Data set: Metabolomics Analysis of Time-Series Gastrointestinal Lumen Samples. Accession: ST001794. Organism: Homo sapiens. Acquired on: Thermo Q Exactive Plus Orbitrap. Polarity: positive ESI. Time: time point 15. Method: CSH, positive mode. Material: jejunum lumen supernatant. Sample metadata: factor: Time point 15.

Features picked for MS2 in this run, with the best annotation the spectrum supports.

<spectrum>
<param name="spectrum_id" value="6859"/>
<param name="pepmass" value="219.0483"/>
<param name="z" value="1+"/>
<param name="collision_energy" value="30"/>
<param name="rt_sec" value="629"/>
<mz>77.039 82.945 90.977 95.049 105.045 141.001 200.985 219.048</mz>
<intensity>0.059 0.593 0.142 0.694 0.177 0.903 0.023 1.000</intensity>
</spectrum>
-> Fragments: 141.001 C6H5O2S+, 95.049 C6H7O+, 77.039 C6H5+. Best structure, with high confidence: Diphenylsulfone, O=S(=O)(c1ccccc1)c1ccccc1 (C12H10O2S, [M+H]+). Class: Benzene and substituted derivatives. (p = 0.91).
Chance of each structure for C12H10O2S [M+H]+: Diphenylsulfone, O=S(=O)(c1ccccc1)c1ccccc1 91% | something else 9%

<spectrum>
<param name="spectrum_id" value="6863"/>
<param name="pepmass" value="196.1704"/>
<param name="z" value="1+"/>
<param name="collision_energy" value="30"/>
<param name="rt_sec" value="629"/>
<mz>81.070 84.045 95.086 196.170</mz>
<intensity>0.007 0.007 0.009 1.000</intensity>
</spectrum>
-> Fragment formulas: 95.086 C7H11+, 84.045 C4H6NO+. Ion formula C12H22NO+; adduct and structure open. (p = 1.00)

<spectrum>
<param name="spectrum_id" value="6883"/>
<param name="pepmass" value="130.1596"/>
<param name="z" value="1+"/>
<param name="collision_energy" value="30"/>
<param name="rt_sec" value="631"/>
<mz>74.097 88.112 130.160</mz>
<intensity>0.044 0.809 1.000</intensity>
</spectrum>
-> Fragment formulas: 88.112 C5H14N+, 74.097 C4H12N+. Ion formula C8H20N+; adduct and structure open. (p = 1.00)

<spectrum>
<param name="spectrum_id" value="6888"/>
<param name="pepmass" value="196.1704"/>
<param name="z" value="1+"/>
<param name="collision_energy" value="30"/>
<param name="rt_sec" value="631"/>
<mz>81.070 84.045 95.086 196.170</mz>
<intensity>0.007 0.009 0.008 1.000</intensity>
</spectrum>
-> Ion formula C12H22NO+; adduct and structure open. (p = 1.00)

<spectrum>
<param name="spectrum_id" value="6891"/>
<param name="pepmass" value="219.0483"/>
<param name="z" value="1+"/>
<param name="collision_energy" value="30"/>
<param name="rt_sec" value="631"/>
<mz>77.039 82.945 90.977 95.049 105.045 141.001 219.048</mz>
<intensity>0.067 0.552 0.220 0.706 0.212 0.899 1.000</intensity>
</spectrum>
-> Main product ions: 141.001 C6H5O2S+, 95.049 C6H7O+, 77.039 C6H5+. Best structure, with high confidence: Diphenylsulfone, O=S(=O)(c1ccccc1)c1ccccc1 (C12H10O2S, [M+H]+). (p = 0.91).
Chance of each structure for C12H10O2S [M+H]+: Diphenylsulfone, O=S(=O)(c1ccccc1)c1ccccc1 91% | something else 9%

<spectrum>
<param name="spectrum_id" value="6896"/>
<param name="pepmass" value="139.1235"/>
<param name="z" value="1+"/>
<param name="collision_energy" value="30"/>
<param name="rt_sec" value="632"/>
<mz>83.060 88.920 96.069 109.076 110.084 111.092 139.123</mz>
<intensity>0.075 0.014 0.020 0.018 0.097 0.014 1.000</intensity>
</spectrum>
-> Ion formula C8H15N2+; adduct and structure open. (p = 1.00).
Chance of each structure: C4mim, CCCCn1cc[n+](C)c1 as [M]+ 20% | 5-butan-2-yl-2-methyl-1H-imidazole, CCC(C)c1cnc(C)[nH]1 as [M+H]+ 9% | 5-butan-2-yl-1-methylimidazole, CCC(C)c1cncn1C as [M+H]+ 5% | something else 66%

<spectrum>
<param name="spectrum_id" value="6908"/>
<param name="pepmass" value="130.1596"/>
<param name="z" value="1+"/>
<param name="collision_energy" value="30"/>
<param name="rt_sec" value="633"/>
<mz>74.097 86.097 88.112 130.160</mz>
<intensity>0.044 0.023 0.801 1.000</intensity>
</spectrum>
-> Main product ions: 88.112 C5H14N+, 74.097 C4H12N+. Ion formula C8H20N+; adduct and structure open. Class: Organonitrogen compounds. (p = 1.00)

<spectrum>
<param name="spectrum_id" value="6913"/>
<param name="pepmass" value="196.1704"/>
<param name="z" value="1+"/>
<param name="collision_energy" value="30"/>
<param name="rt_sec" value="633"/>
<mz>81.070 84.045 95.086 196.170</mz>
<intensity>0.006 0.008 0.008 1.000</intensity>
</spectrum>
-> Fragment formulas: 95.086 C7H11+, 84.045 C4H6NO+, 81.070 C6H9+. Ion formula C12H22NO+; adduct and structure open. (p = 1.00)

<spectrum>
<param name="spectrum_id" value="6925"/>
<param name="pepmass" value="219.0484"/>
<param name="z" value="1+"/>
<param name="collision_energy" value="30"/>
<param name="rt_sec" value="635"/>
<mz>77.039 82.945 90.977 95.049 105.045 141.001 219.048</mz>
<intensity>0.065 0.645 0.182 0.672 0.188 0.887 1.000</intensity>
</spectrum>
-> Assigned ions: 141.001 C6H5O2S+, 95.049 C6H7O+, 77.039 C6H5+. Best structure, with high confidence: Diphenylsulfone, O=S(=O)(c1ccccc1)c1ccccc1 (C12H10O2S, [M+H]+). Class: Benzene and substituted derivatives. (p = 0.91).
Chance of each structure for C12H10O2S [M+H]+: Diphenylsulfone, O=S(=O)(c1ccccc1)c1ccccc1 91% | something else 9%

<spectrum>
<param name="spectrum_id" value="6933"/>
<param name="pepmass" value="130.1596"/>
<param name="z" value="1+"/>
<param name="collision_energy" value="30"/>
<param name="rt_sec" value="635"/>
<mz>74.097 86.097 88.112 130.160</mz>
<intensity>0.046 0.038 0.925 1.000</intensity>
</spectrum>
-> Peaks explained: 88.112 C5H14N+, 86.097 C5H12N+, 74.097 C4H12N+. Ion formula C8H20N+; adduct and structure open. Class: Organonitrogen compounds. (p = 1.00)

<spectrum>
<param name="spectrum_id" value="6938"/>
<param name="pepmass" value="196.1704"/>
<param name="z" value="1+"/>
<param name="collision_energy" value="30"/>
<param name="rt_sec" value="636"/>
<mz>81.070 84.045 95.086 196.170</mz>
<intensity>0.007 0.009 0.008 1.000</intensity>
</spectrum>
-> Peaks explained: 95.086 C7H11+, 84.045 C4H6NO+, 81.070 C6H9+. Ion formula C12H22NO+; adduct and structure open. (p = 1.00)

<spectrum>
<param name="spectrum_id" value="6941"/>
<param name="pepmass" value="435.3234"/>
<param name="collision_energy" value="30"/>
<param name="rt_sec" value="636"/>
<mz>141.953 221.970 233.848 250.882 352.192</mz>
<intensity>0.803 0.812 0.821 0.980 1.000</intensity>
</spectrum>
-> No annotation.

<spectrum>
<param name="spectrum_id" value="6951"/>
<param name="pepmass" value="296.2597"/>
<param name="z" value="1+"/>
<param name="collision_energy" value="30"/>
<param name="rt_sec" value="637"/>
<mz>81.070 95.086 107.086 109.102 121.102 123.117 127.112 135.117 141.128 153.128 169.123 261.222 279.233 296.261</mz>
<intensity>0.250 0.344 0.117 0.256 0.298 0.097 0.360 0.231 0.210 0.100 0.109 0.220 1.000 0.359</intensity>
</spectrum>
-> Fragments: 279.233 C18H31O2+, 127.112 C8H15O+, 121.102 C9H13+, 95.086 C7H11+. Ion formula C18H34NO2+; adduct and structure open. (p = 0.98)

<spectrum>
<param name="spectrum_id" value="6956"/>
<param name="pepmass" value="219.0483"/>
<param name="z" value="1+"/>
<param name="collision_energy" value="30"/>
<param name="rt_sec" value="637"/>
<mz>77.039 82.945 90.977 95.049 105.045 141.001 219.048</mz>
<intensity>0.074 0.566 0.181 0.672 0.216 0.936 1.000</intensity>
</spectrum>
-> Best structure, with high confidence: Diphenylsulfone, O=S(=O)(c1ccccc1)c1ccccc1 (C12H10O2S, [M+H]+). Class: Benzene and substituted derivatives. (p = 0.91).
Chance of each structure for C12H10O2S [M+H]+: Diphenylsulfone, O=S(=O)(c1ccccc1)c1ccccc1 91% | something else 9%

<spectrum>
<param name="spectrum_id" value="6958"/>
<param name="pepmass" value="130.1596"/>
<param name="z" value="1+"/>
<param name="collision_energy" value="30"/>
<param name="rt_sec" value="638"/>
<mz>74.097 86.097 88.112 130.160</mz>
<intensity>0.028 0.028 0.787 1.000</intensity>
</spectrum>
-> Ion formula C8H20N+; adduct and structure open. Class: Organonitrogen compounds. (p = 1.00)

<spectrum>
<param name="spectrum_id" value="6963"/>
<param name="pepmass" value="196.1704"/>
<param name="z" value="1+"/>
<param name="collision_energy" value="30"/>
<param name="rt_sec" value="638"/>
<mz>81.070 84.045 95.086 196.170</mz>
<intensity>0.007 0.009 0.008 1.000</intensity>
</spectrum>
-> Main product ions: 95.086 C7H11+, 84.045 C4H6NO+, 81.070 C6H9+. Ion formula C12H22NO+; adduct and structure open. (p = 1.00)

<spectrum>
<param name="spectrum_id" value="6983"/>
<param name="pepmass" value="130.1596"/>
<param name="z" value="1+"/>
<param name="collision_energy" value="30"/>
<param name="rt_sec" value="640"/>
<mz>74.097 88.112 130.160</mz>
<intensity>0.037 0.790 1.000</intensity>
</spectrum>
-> Main product ions: 88.112 C5H14N+, 74.097 C4H12N+. Ion formula C8H20N+; adduct and structure open. Class: Organonitrogen compounds. (p = 1.00)

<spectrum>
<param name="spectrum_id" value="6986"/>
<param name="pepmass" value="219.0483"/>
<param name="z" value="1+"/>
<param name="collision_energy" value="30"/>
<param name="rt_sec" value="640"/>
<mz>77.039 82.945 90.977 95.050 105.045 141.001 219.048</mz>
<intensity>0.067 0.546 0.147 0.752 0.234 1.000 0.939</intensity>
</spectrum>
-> Assigned ions: 141.001 C6H5O2S+, 95.050 C6H7O+, 77.039 C6H5+. Best structure, with high confidence: Diphenylsulfone, O=S(=O)(c1ccccc1)c1ccccc1 (C12H10O2S, [M+H]+). Class: Benzene and substituted derivatives. (p = 0.91).
Chance of each structure for C12H10O2S [M+H]+: Diphenylsulfone, O=S(=O)(c1ccccc1)c1ccccc1 91% | something else 9%

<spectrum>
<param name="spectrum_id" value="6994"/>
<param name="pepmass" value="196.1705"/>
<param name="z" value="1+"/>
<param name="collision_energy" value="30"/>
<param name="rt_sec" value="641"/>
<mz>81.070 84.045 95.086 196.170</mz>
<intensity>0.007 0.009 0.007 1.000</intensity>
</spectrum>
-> Ion formula C12H22NO+; adduct and structure open. (p = 1.00)

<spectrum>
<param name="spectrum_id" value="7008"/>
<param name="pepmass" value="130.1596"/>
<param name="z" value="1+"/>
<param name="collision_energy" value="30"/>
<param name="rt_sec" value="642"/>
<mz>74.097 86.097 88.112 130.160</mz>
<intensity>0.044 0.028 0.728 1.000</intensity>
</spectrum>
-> Peaks explained: 88.112 C5H14N+, 74.097 C4H12N+. Ion formula C8H20N+; adduct and structure open. Class: Organonitrogen compounds. (p = 1.00)

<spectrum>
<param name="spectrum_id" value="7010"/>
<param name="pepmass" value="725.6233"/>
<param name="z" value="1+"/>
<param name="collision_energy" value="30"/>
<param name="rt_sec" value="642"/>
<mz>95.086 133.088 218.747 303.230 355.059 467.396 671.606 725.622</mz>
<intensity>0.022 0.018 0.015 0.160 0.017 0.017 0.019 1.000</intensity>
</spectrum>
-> Not annotated.

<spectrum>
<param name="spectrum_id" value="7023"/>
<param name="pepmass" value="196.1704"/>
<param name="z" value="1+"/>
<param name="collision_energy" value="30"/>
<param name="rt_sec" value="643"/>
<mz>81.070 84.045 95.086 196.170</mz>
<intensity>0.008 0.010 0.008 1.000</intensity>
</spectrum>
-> Fragment formulas: 95.086 C7H11+, 84.045 C4H6NO+. Ion formula C12H22NO+; adduct and structure open. (p = 1.00)

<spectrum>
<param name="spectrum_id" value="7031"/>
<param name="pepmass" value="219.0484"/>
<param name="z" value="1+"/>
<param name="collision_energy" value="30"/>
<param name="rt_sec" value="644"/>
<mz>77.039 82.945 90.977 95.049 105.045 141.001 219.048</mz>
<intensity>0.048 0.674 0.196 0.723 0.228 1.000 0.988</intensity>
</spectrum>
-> Fragment formulas: 141.001 C6H5O2S+, 95.049 C6H7O+, 77.039 C6H5+. Best structure, with high confidence: Diphenylsulfone, O=S(=O)(c1ccccc1)c1ccccc1 (C12H10O2S, [M+H]+). Class: Benzene and substituted derivatives. (p = 0.91).
Chance of each structure for C12H10O2S [M+H]+: Diphenylsulfone, O=S(=O)(c1ccccc1)c1ccccc1 91% | something else 9%

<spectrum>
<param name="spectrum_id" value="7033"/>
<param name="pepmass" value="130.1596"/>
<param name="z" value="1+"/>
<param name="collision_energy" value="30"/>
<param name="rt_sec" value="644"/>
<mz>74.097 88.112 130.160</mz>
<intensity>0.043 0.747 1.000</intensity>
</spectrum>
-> Peaks explained: 88.112 C5H14N+, 74.097 C4H12N+. Ion formula C8H20N+; adduct and structure open. (p = 1.00)

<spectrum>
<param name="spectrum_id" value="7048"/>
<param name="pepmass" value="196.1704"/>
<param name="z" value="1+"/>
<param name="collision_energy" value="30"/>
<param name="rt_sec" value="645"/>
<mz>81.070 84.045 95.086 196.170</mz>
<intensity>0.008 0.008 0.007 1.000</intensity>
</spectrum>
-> Fragments: 84.045 C4H6NO+, 81.070 C6H9+. Ion formula C12H22NO+; adduct and structure open. (p = 1.00)

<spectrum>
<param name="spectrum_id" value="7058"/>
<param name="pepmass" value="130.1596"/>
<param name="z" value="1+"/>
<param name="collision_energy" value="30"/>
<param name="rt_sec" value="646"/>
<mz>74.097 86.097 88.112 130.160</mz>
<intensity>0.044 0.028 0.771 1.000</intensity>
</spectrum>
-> Fragment formulas: 88.112 C5H14N+, 74.097 C4H12N+. Ion formula C8H20N+; adduct and structure open. Class: Organonitrogen compounds. (p = 1.00)

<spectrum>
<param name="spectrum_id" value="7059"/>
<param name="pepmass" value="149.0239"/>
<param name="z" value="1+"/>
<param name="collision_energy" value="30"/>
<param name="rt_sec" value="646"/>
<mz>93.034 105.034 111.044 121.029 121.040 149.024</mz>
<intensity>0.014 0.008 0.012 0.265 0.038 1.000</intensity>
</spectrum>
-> Fragments: 121.029 C7H5O2+, 93.034 C6H5O+. Ion formula C8H5O3+; adduct and structure open. Possibly formed in the source. (p = 1.00)

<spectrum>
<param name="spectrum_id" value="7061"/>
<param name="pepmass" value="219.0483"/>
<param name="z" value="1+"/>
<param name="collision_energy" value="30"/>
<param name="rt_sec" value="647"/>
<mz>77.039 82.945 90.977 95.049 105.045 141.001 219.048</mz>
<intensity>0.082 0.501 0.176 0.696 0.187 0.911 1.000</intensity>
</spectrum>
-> Fragment formulas: 141.001 C6H5O2S+, 95.049 C6H7O+, 77.039 C6H5+. Best structure, with high confidence: Diphenylsulfone, O=S(=O)(c1ccccc1)c1ccccc1 (C12H10O2S, [M+H]+). Class: Benzene and substituted derivatives. (p = 0.91).
Chance of each structure for C12H10O2S [M+H]+: Diphenylsulfone, O=S(=O)(c1ccccc1)c1ccccc1 91% | something else 9%

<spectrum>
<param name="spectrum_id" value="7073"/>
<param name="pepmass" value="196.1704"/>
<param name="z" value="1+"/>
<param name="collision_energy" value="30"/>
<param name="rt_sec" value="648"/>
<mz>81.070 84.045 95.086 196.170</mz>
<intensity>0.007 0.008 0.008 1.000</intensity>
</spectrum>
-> Fragment formulas: 95.086 C7H11+, 84.045 C4H6NO+, 81.070 C6H9+. Ion formula C12H22NO+; adduct and structure open. (p = 1.00)

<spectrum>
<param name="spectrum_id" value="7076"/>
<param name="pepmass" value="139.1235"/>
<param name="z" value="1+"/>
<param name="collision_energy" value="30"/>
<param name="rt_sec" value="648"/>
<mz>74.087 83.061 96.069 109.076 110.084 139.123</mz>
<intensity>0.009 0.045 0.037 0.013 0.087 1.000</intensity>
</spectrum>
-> Main product ions: 109.076 C6H9N2+, 83.061 C4H7N2+. Ion formula C8H15N2+; adduct and structure open. (p = 1.00).
Chance of each structure: C4mim, CCCCn1cc[n+](C)c1 as [M]+ 20% | 5-butan-2-yl-2-methyl-1H-imidazole, CCC(C)c1cnc(C)[nH]1 as [M+H]+ 9% | 5-butan-2-yl-1-methylimidazole, CCC(C)c1cncn1C as [M+H]+ 5% | something else 66%

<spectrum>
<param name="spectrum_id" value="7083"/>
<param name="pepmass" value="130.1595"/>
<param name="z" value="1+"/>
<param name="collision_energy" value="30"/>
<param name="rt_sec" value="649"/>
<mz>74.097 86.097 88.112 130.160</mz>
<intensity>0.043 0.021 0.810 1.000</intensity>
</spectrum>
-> Main product ions: 88.112 C5H14N+, 74.097 C4H12N+. Ion formula C8H20N+; adduct and structure open. Class: Organonitrogen compounds. (p = 1.00)

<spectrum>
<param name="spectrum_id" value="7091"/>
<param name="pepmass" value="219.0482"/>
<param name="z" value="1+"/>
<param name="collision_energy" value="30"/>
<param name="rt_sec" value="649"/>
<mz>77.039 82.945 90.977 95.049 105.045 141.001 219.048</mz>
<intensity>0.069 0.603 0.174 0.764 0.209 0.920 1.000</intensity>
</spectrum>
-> Peaks explained: 141.001 C6H5O2S+, 95.049 C6H7O+, 77.039 C6H5+. Best structure, with high confidence: Diphenylsulfone, O=S(=O)(c1ccccc1)c1ccccc1 (C12H10O2S, [M+H]+). (p = 0.91).
Chance of each structure for C12H10O2S [M+H]+: Diphenylsulfone, O=S(=O)(c1ccccc1)c1ccccc1 91% | something else 9%

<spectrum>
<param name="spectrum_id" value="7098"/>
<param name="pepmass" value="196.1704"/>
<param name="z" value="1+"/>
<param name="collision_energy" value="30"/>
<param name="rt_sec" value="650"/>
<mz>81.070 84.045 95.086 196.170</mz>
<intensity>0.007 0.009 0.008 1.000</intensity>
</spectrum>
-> Assigned ions: 95.086 C7H11+, 84.045 C4H6NO+, 81.070 C6H9+. Ion formula C12H22NO+; adduct and structure open. (p = 1.00)
